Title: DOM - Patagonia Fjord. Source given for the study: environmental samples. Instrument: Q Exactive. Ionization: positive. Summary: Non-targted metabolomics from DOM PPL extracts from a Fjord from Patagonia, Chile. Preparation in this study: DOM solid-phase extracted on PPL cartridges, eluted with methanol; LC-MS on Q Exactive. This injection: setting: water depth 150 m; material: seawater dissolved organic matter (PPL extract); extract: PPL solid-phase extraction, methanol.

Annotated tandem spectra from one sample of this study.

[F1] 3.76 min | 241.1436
	[93.0699,10%] "C7H9+"
	[95.0492,12%] "C6H7O+"
	[99.0441,18%] "C5H7O2+"
	[101.0597,13%] "C5H9O2+"
	[103.0753,20%] "C5H11O2+"
	[104.0786,17%]
	[107.0855,10%] "C8H11+"
	[109.0649,13%] "C7H9O+"
	[111.0441,9%] "C6H7O2+"
	[111.0805,27%] "C7H11O+"
	[121.0648,11%]
	[121.1012,16%]
	[123.0804,36%]
	[125.0597,9%]
	[133.1012,11%]
	[135.0804,14%]
	[139.1117,11%] "C9H15O+"
	[145.1012,15%]
	[149.0962,13%]
	[151.1118,47%] "C10H15O+"
	[159.1168,12%] "C12H15+"
	[163.0754,16%] "C10H11O2+"
	[163.1118,11%] "C11H15O+"
	[165.0911,18%]
	[169.1012,24%] "C13H13+"
	[175.1118,11%] "C12H15O+"
	[177.0910,17%] "C11H13O2+"
	[181.0859,19%] "C10H13O3+"
	[183.1016,15%] "C10H15O3+"
	[187.1117,59%] "C13H15O+"
	[193.1223,56%] "C12H17O2+"
	[205.0876,10%]
	[205.1224,100%] "C13H17O2+"
	[223.0971,12%]
	[223.1324,22%] "C13H19O3+"
	[241.1432,19%] "precursor"
Result: Composition C13H21O4+; not identified further.

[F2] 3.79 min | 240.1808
	[89.0598,3%]
	[103.0753,100%] "C5H11O2+ (piece *CCOCCOC)"
	[147.1015,18%] "C7H15O3+ (piece *CCOCCOCCOC)"
	[223.1541,14%] "C10H23O5+"
Result: Best structure, with high confidence: Tetraglyme, COCCOCCOCCOCCOC (C10H22O5, [M+NH4]+). Likely class: Organooxygen compounds.
Chance of each structure for C10H22O5 [M+NH4]+: Tetraglyme, COCCOCCOCCOCCOC, p=97%; other, p=3%

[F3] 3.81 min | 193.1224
	[81.0701,3%]
	[91.0542,6%] "C7H7+"
	[93.0699,20%] "C7H9+"
	[97.0648,5%] "C6H9O+"
	[105.0699,29%] "C8H9+"
	[107.0856,3%]
	[109.0648,41%] "C7H9O+"
	[119.0856,23%] "C9H11+"
	[121.0648,73%]
	[131.0855,15%] "C10H11+"
	[133.0648,15%] "C9H9O+"
	[133.1011,7%]
	[135.0804,10%]
	[142.0777,6%]
	[145.1012,8%]
	[147.0804,14%] "C10H11O+"
	[147.1168,56%] "C11H15+"
	[149.0962,4%]
	[151.0753,4%]
	[157.1013,30%] "C12H13+"
	[160.0883,9%]
	[165.1274,5%] "C11H17O+"
	[175.1118,100%] "C12H15O+"
	[193.1222,34%] "precursor"
Result: Composition C12H17O2+; not identified further.

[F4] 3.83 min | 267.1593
	[89.0598,21%]
	[93.0699,21%] "C7H9+"
	[95.0492,21%] "C6H7O+"
	[95.0856,15%] "C7H11+"
	[99.0441,50%] "C5H7O2+"
	[101.0598,18%] "C5H9O2+"
	[105.0700,21%] "C8H9+"
	[107.0856,23%] "C8H11+"
	[109.0649,36%] "C7H9O+"
	[111.0805,22%] "C7H11O+"
	[119.0856,18%] "C9H11+"
	[121.0648,22%]
	[121.1012,22%]
	[123.0804,28%]
	[125.0598,24%]
	[131.0855,18%] "C10H11+"
	[139.0754,17%] "C8H11O2+"
	[145.1012,34%]
	[147.0804,20%] "C10H11O+"
	[149.0962,40%]
	[161.0961,21%] "C11H13O+"
	[163.1118,16%] "C11H15O+"
	[167.1068,36%] "C10H15O2+"
	[171.1169,24%] "C13H15+"
	[173.0962,36%] "C12H13O+"
	[189.0907,18%] "C12H13O2+"
	[189.1274,41%] "C13H17O+"
	[191.1066,49%] "C12H15O2+"
	[204.1383,24%]
	[205.0857,18%] "C12H13O3+"
	[207.1379,15%] "C13H19O2+"
	[209.1173,100%] "C12H17O3+"
	[213.1274,22%] "C15H17O+"
	[231.1380,57%] "C15H19O2+"
	[249.1116,19%]
	[249.1496,70%]
Result: Composition C15H23O4+; not identified further.
Chance of each structure: Dihydroartemisinin, CC1CCC2C(C)C(O)OC3OC4(C)CCC1C32OO4 as [M+H-H2O]+, p=5%; CC1=COC2OC3(C)CCC4C(C)CCC1C24OO3 as [M+H]+, p=5%; other, p=90%

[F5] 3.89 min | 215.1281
	[79.0543,4%]
	[81.0700,5%] "C6H9+"
	[83.0492,4%]
	[93.0699,6%] "C7H9+"
	[95.0491,36%] "C6H7O+"
	[95.0855,10%] "C7H11+"
	[97.0648,6%] "C6H9O+"
	[99.0440,10%] "C5H7O2+"
	[99.0804,28%] "C6H11O+"
	[101.0597,8%] "C5H9O2+"
	[105.0699,7%] "C8H9+"
	[107.0491,5%] "C7H7O+"
	[107.0854,3%]
	[109.0648,44%] "C7H9O+"
	[109.1011,6%] "C8H13+"
	[111.0803,3%]
	[119.0855,10%] "C9H11+"
	[123.0441,3%]
	[123.0803,23%]
	[125.0596,14%]
	[127.0752,11%] "C7H11O2+"
	[137.0598,4%]
	[137.0960,20%] "C9H13O+"
	[139.0752,12%] "C8H11O2+"
	[147.0803,29%] "C10H11O+"
	[153.0909,4%]
	[155.0704,6%] "C8H11O3+"
	[155.1065,21%] "C9H15O2+"
	[165.0909,100%]
	[179.1066,3%]
	[183.1014,36%] "C10H15O3+"
	[197.1170,26%] "C11H17O3+"
	[215.1270,4%] "precursor"
Result: Composition C11H19O4+; not identified further.

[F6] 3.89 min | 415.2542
	[87.0442,6%] "C4H7O2+"
	[89.0598,100%] "C4H9O2+ (piece *CCOCCO)"
	[133.0860,57%]
	[177.1122,12%] "C8H17O4+ (piece *CCOCCOCCOCCO)"
Result: Best structure, with high confidence: Nonaethylene glycol, OCCOCCOCCOCCOCCOCCOCCOCCOCCO (C18H38O10, [M+H]+). Likely class: Organooxygen compounds.
Chance of each structure for C18H38O10 [M+H]+: Nonaethylene glycol, OCCOCCOCCOCCOCCOCCOCCOCCOCCO, p=92%; other, p=8%

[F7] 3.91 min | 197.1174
	[79.0544,11%] "C6H7+"
	[81.0701,22%] "C6H9+"
	[83.0493,10%] "C5H7O+"
	[91.0543,12%] "C7H7+"
	[93.0700,23%] "C7H9+"
	[95.0492,44%] "C6H7O+"
	[95.0856,41%] "C7H11+"
	[97.0649,18%] "C6H9O+"
	[99.0441,20%] "C5H7O2+"
	[105.0700,21%] "C8H9+"
	[107.0492,12%] "C7H7O+"
	[107.0856,16%] "C8H11+"
	[109.0649,98%] "C7H9O+"
	[109.1012,31%] "C8H13+"
	[111.0805,22%] "C7H11O+"
	[119.0856,36%] "C9H11+"
	[121.0648,15%]
	[123.0442,11%] "C7H7O2+"
	[123.0805,65%]
	[127.0753,11%] "C7H11O2+"
	[133.1011,15%]
	[135.0804,11%]
	[137.0598,47%] "C8H9O2+"
	[137.0961,66%] "C9H13O+"
	[139.0753,54%] "C8H11O2+"
	[147.0441,66%]
	[147.0805,17%] "C10H11O+"
	[151.0755,40%] "C9H11O2+"
	[151.1118,17%] "C10H15O+"
	[153.0911,9%] "C9H13O2+"
	[161.0961,25%] "C11H13O+"
	[165.0549,10%]
	[165.0911,100%]
	[179.0704,30%]
	[179.1064,32%] "C11H15O2+"
	[197.1169,27%] "precursor"
Result: Composition C11H17O3+; not identified further.

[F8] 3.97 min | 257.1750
	[85.0649,6%] "C5H9O+"
	[93.0699,4%] "C7H9+"
	[95.0491,3%]
	[95.0855,3%]
	[97.0648,5%] "C6H9O+"
	[99.0440,5%] "C5H7O2+"
	[99.0804,4%] "C6H11O+"
	[109.0648,3%]
	[111.0804,100%] "C7H11O+"
	[121.1011,5%]
	[123.0803,4%]
	[125.0960,15%] "C8H13O+"
	[127.0752,6%] "C7H11O2+"
	[139.1116,4%] "C9H15O+"
	[141.0909,5%] "C8H13O2+"
	[145.1011,4%]
	[163.1117,7%] "C11H15O+"
	[181.1221,11%] "C11H17O2+"
	[203.1431,3%]
	[221.1536,12%] "C14H21O2+"
	[239.1641,6%] "C14H23O3+"
Result: Composition C14H25O4+; not identified further.

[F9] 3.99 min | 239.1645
	[85.0649,7%] "C5H9O+"
	[93.0699,4%]
	[95.0492,4%] "C6H7O+"
	[95.0855,3%]
	[97.0648,4%] "C6H9O+"
	[99.0441,9%] "C5H7O2+"
	[99.0805,6%] "C6H11O+"
	[109.0649,6%] "C7H9O+"
	[111.0804,100%] "C7H11O+"
	[119.0855,4%]
	[121.0648,3%]
	[121.1012,3%]
	[123.0804,8%]
	[125.0961,9%] "C8H13O+"
	[127.0753,6%] "C7H11O2+"
	[133.1011,4%]
	[135.0804,4%]
	[141.0910,5%] "C8H13O2+"
	[161.0962,5%] "C11H13O+"
	[163.0754,4%]
	[163.1118,4%] "C11H15O+"
	[175.1118,3%]
	[179.1065,4%] "C11H15O2+"
	[181.1223,12%] "C11H17O2+"
	[203.1066,5%]
	[221.1180,6%]
	[221.1534,10%] "C14H21O2+"
	[239.1620,6%] "precursor"
Result: Composition C14H23O3+; not identified further.

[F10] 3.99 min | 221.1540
	[81.0701,11%] "C6H9+"
	[85.0649,18%] "C5H9O+"
	[91.0543,9%] "C7H7+"
	[93.0699,19%] "C7H9+"
	[95.0492,25%] "C6H7O+"
	[95.0855,11%] "C7H11+"
	[97.0649,8%] "C6H9O+"
	[99.0441,11%] "C5H7O2+"
	[105.0699,24%] "C8H9+"
	[107.0856,15%] "C8H11+"
	[109.0648,27%] "C7H9O+"
	[111.0805,41%] "C7H11O+"
	[119.0856,31%] "C9H11+"
	[121.0648,14%]
	[121.1012,12%]
	[123.0805,15%]
	[131.0856,9%] "C10H11+"
	[133.1012,31%]
	[135.0804,15%]
	[135.1168,9%] "C10H15+"
	[143.0856,13%] "C11H11+"
	[145.1012,54%]
	[147.0806,13%] "C10H11O+"
	[157.1012,17%] "C12H13+"
	[159.1170,13%] "C12H15+"
	[161.0603,9%]
	[161.0962,33%] "C11H13O+"
	[163.0753,10%] "C10H11O2+"
	[163.1118,100%] "C11H15O+"
	[175.1117,18%] "C12H15O+"
	[177.1027,28%]
	[179.1065,9%]
	[185.1323,13%] "C14H17+"
	[203.1051,17%]
	[203.1409,19%]
	[221.1539,46%] "precursor"
Result: Composition C14H21O2+; not identified further.

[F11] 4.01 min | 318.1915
	[83.0493,13%] "C5H7O+"
	[85.0649,6%] "C5H9O+"
	[86.0965,15%]
	[93.0699,4%]
	[95.0491,100%] "C6H7O+"
	[99.0440,28%] "C5H7O2+"
	[99.0804,4%]
	[101.0597,5%] "C5H9O2+"
	[109.0648,24%] "C7H9O+"
	[111.0803,6%] "C7H11O+"
	[113.0597,8%] "C6H9O2+"
	[123.0804,6%]
	[127.0753,5%] "C7H11O2+"
	[135.0804,4%]
	[153.0910,95%] "C9H13O2+"
	[161.0960,3%]
	[165.0910,4%]
	[167.1067,6%] "C10H15O2+"
	[171.1016,9%] "C9H15O3+"
	[183.1017,6%] "C10H15O3+"
	[187.1116,4%]
	[189.0907,3%]
	[201.1275,3%]
	[205.1223,7%] "C13H17O2+"
	[207.1015,10%] "C12H15O3+"
	[219.1380,5%] "C14H19O2+"
	[223.1329,12%] "C13H19O3+"
	[225.1122,4%] "C12H17O4+"
	[229.1222,4%] "C15H17O2+"
	[247.1329,15%] "C15H19O3+"
	[265.1435,37%] "C15H21O4+"
	[283.1187,3%]
	[283.1538,46%] "C15H23O5+"
	[301.1638,6%] "C15H25O6+"
Result: Composition C15H28NO6+; not identified further.

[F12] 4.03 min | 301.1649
	[83.0493,10%] "C5H7O+"
	[85.0649,5%] "C5H9O+"
	[93.0699,3%]
	[95.0492,100%] "C6H7O+"
	[99.0441,21%] "C5H7O2+"
	[99.0804,4%]
	[101.0597,4%] "C5H9O2+"
	[109.0648,23%] "C7H9O+"
	[111.0804,5%] "C7H11O+"
	[113.0597,6%] "C6H9O2+"
	[123.0804,5%]
	[127.0753,4%] "C7H11O2+"
	[135.0804,4%]
	[153.0910,59%] "C9H13O2+"
	[161.0961,3%]
	[165.0910,3%]
	[167.1067,3%]
	[205.1223,4%] "C13H17O2+"
	[207.1015,7%] "C12H15O3+"
	[247.1329,7%] "C15H19O3+"
	[265.1436,12%] "C15H21O4+"
	[283.1542,9%] "C15H23O5+"
Result: C15H25O6+; most likely C15H24O6 as [M+H]+. No structure assigned.

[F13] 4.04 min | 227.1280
	[81.0700,6%] "C6H9+"
	[85.0649,7%] "C5H9O+"
	[93.0699,13%] "C7H9+"
	[95.0491,26%] "C6H7O+"
	[95.0855,7%] "C7H11+"
	[97.0648,7%] "C6H9O+"
	[99.0440,100%] "C5H7O2+"
	[105.0699,11%] "C8H9+"
	[107.0855,22%] "C8H11+"
	[109.0648,41%] "C7H9O+"
	[111.0804,7%] "C7H11O+"
	[119.0491,12%] "C8H7O+"
	[121.0648,7%]
	[121.1011,10%]
	[123.0804,24%]
	[125.0597,8%]
	[125.0961,8%] "C8H13O+"
	[127.0752,6%] "C7H11O2+"
	[131.0855,12%] "C10H11+"
	[135.0803,20%]
	[139.0753,8%] "C8H11O2+"
	[141.0909,8%] "C8H13O2+"
	[145.1011,7%]
	[149.0961,40%]
	[151.0753,32%] "C9H11O2+"
	[153.0909,18%] "C9H13O2+"
	[163.1117,8%] "C11H15O+"
	[167.0702,15%] "C9H11O3+"
	[167.1066,15%] "C10H15O2+"
	[169.0859,49%] "C9H13O3+"
	[177.0909,31%] "C11H13O2+"
	[183.1015,8%] "C10H15O3+"
	[191.1066,11%] "C12H15O2+"
	[195.1013,16%] "C11H15O3+"
	[209.1172,22%] "C12H17O3+"
	[227.1275,20%] "precursor"
Result: C12H19O4+; most likely C12H18O4 as [M+H]+. No structure assigned.

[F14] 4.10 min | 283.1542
	[93.0700,14%] "C7H9+"
	[95.0492,51%] "C6H7O+"
	[99.0441,83%] "C5H7O2+"
	[99.0805,21%] "C6H11O+"
	[105.0700,10%] "C8H9+"
	[107.0856,10%] "C8H11+"
	[109.0649,26%] "C7H9O+"
	[119.0855,11%] "C9H11+"
	[123.0804,23%]
	[125.0597,14%]
	[125.0961,13%] "C8H13O+"
	[127.0753,18%] "C7H11O2+"
	[137.0961,13%] "C9H13O+"
	[139.0753,23%] "C8H11O2+"
	[145.1013,10%]
	[147.0804,12%] "C10H11O+"
	[149.0962,12%]
	[153.0910,21%] "C9H13O2+"
	[159.1169,12%] "C12H15+"
	[161.0961,15%] "C11H13O+"
	[165.0910,20%]
	[177.0909,11%] "C11H13O2+"
	[183.1014,19%] "C10H15O3+"
	[187.1118,17%] "C13H15O+"
	[189.0910,28%] "C12H13O2+"
	[201.1274,11%] "C14H17O+"
	[205.1224,30%] "C13H17O2+"
	[207.1015,31%] "C12H15O3+"
	[219.1378,15%] "C14H19O2+"
	[223.1321,11%] "C13H19O3+"
	[225.1122,10%] "C12H17O4+"
	[229.1225,19%] "C15H17O2+"
	[230.1176,18%]
	[247.1324,51%] "C15H19O3+"
	[265.1435,100%] "C15H21O4+"
	[283.1537,84%] "precursor"
Result: Composition C15H23O5+; not identified further.

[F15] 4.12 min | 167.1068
	[79.0544,28%] "C6H7+"
	[81.0700,33%] "C6H9+"
	[84.9598,10%]
	[85.0649,52%] "C5H9O+"
	[91.0542,18%] "C7H7+"
	[93.0699,23%] "C7H9+"
	[95.0492,4%]
	[95.0855,20%] "C7H11+"
	[97.0648,9%] "C6H9O+"
	[97.1012,13%] "C7H13+"
	[99.0440,3%]
	[105.0699,11%] "C8H9+"
	[107.0491,9%] "C7H7O+"
	[107.0855,78%] "C8H11+"
	[109.0648,100%] "C7H9O+"
	[111.0804,6%] "C7H11O+"
	[121.0649,5%]
	[121.1011,38%]
	[123.0804,50%]
	[125.0597,5%]
	[125.0960,35%] "C8H13O+"
	[131.0855,37%] "C10H11+"
	[135.0441,3%]
	[139.0753,9%] "C8H11O2+"
	[139.1116,6%] "C9H15O+"
	[149.0598,9%]
	[149.0961,35%]
	[167.1066,46%] "precursor"
Result: Composition C10H15O2+; not identified further.

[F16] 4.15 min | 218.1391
	[95.0855,7%] "C7H11+"
	[105.0699,8%] "C8H9+"
	[113.0596,4%]
	[123.0804,17%]
	[125.0596,46%]
	[133.0647,3%]
	[141.0909,5%] "C8H13O2+"
	[151.0753,100%] "C9H11O2+"
	[169.0858,95%] "C9H13O3+"
Result: Composition C10H20NO4+; not identified further.

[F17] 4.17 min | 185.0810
	[79.0543,29%] "C6H7+"
	[81.0700,12%] "C6H9+"
	[85.0648,35%] "C5H9O+"
	[91.0542,6%] "C7H7+"
	[93.0698,4%] "C7H9+"
	[95.0491,4%]
	[95.0854,6%] "C7H11+"
	[97.0647,10%] "C6H9O+"
	[97.1011,7%] "C7H13+"
	[107.0490,100%] "C7H7O+"
	[107.0854,25%] "C8H11+"
	[109.0646,59%] "C7H9O+"
	[121.1010,11%]
	[123.0803,7%]
	[125.0596,15%]
	[125.0959,15%]
	[131.0854,11%]
	[135.0438,66%] "C8H7O2+"
	[149.0959,15%]
	[153.0544,23%] "C8H9O3+"
	[167.0702,11%] "C9H11O3+"
	[167.1065,27%]
	[171.0650,24%] "C8H11O4+"
Result: Composition C9H13O4+; not identified further.

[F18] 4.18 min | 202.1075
	[79.0544,8%] "C6H7+"
	[107.0491,45%] "C7H7O+"
	[109.0647,21%] "C7H9O+"
	[125.0596,6%]
	[135.0439,100%] "C8H7O2+"
	[153.0545,26%] "C8H9O3+"
	[167.0702,52%] "C9H11O3+"
	[171.0650,76%] "C8H11O4+"
	[185.0807,30%] "C9H13O4+"
Result: C9H16NO4+; most likely C9H12O4 as [M+NH4]+. No structure assigned.
